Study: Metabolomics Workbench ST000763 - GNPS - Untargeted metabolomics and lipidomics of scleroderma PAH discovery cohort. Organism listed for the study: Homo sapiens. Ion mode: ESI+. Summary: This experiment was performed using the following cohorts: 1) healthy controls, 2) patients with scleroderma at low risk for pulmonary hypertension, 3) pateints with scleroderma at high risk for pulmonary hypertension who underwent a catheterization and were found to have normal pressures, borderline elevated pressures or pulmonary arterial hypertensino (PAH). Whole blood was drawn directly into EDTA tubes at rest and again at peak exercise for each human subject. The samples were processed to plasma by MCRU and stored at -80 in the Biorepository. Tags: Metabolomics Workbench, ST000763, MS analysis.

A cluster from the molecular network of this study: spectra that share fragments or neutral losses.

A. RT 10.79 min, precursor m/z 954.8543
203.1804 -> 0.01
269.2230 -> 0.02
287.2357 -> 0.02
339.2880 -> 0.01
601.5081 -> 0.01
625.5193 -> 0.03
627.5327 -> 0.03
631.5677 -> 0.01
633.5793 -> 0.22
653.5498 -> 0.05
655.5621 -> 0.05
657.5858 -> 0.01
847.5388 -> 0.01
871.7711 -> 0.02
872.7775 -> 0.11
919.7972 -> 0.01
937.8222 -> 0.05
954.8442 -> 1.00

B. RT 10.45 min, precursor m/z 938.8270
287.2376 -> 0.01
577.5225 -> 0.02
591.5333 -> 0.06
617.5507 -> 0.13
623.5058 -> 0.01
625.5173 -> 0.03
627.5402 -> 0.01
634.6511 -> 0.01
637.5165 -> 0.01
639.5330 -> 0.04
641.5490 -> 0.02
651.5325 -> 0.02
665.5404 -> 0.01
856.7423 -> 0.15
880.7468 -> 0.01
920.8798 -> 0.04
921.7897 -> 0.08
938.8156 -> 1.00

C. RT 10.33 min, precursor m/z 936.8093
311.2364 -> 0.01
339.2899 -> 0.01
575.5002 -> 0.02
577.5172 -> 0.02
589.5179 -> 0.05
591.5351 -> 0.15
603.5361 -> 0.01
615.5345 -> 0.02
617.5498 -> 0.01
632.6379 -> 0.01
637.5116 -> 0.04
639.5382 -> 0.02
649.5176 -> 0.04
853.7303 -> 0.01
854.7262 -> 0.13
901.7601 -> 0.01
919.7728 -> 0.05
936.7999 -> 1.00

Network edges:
B to A: +16.0273, +CH4
C to B: +2.0177, +H2

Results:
A: Ion C61H112NO6+, likely [M+NH4]+ of C61H108O6; structure open. Class: Glycerolipids.
B: The ion is C60H108NO6+. Class: Glycerolipids.
C: The ion is C60H106NO6+. Class: Glycerolipids.
